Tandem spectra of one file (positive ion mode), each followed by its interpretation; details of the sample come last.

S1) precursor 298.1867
87.0443 ... 65 C4H7O2+
89.0599 ... 27 C4H9O2+
103.0393 ... 46 C4H7O3+
121.0862 ... 18 C5H13O3+
131.0704 ... 19 C6H11O3+
133.0858 ... 36 C6H13O3+
175.0966 ... 13
207.1228 ... 34 C9H19O5+ (loss of C3H9NO2)
235.1174 ... 16 C10H19O6+ (loss of C2H9NO)
253.1283 ... 100 C10H21O7+ (loss of C2H7N)
-> Ion C12H28NO7+, likely [M+NH4]+ of C12H24O7; structure open. Estimated probability 0.97. Eluted at 2.7 min.
Candidates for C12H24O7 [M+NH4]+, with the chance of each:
  CCOC(=O)COCCOCCOCCOCCO, p=0.48
  none of these, p=0.52

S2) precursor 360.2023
62.0601 ... 6 C2H8NO+
81.0699 ... 4 C6H9+
84.0807 ... 4 C5H10N+
102.0917 ... 100 C5H12NO+
123.1170 ... 23 C9H15+
128.1070 ... 5 C7H14NO+
360.2021 ... 62 precursor
-> Ion C17H30NO7+, likely [M+H]+ of C17H29NO7; structure open. Estimated probability 0.91. Eluted at 2.6 min.
Candidates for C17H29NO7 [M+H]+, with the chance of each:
  CC1(C)CC(OC(=O)CC(CC(=O)O)C(=O)O)CC(C)(C)N1CCO (in silico), p=0.13
  none of these, p=0.87

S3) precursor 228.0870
136.0757 ... 9 C8H10NO+ (loss of C2H4O4)
150.0550 ... 10 C8H8NO2+ (loss of C2H6O3)
163.9406 ... 12
166.0862 ... 8 C9H12NO2+ (loss of CH2O3)
168.0655 ... 100 C8H10NO3+ (loss of C2H4O2)
181.9508 ... 8
182.0811 ... 30 C9H12NO3+ (loss of CH2O2)
192.0654 ... 8 C10H10NO3+ (loss of 2 H2O)
210.0761 ... 28 C10H12NO4+ (loss of H2O)
228.0868 ... 76 precursor
-> Ion C10H14NO5+, likely [M+H]+ of C10H13NO5; structure open. Estimated probability 0.91. Eluted at 2.6 min.
Candidates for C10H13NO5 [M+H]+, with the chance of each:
  O=C(O)CCc1c[nH]c(CO)c1CC(=O)O, p=0.07
  2-[(3-oxocyclohexen-1-yl)amino]butanedioic acid, O=C(O)CC(NC1=CC(=O)CCC1)C(=O)O, p=0.04
  none of these, p=0.89

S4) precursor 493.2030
84.0445 ... 6 C4H6NO+
98.0603 ... 5 C5H8NO+
126.0551 ... 27 C6H8NO2+
138.0549 ... 100 C7H8NO2+
144.0655 ... 21 C6H10NO3+
168.0655 ... 39 C8H10NO3+
186.0761 ... 35 C8H12NO4+
204.0867 ... 68 C8H14NO5+
-> The ion is C20H33N2O12+. Estimated probability 1.00. Eluted at 2.6 min.

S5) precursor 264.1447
87.0443 ... 58 C4H7O2+
99.0444 ... 100 C5H7O2+
116.0709 ... 52 C5H10NO2+
134.0811 ... 56 C5H12NO3+
169.0860 ... 90 C9H13O3+ (loss of C2H9NO3)
179.0561 ... 34 C6H11O6+ (loss of C5H11N)
202.1073 ... 43 C9H16NO4+ (loss of C2H6O2)
205.0863 ... 35
229.1078 ... 27 C11H17O5+ (loss of H2O + NH3)
246.1340 ... 43 C11H20NO5+ (loss of H2O)
-> The ion is C11H22NO6+. Estimated probability 0.98. Eluted at 2.6 min.

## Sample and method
Species named by the depositors: Cyanobacteria
Acquired on: Q Exactive
Preparation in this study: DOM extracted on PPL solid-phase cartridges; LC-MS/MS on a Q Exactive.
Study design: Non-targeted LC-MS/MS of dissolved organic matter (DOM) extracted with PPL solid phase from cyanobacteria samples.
Material: dissolved organic matter PPL extract
Extract: PPL solid phase extraction
Dataset: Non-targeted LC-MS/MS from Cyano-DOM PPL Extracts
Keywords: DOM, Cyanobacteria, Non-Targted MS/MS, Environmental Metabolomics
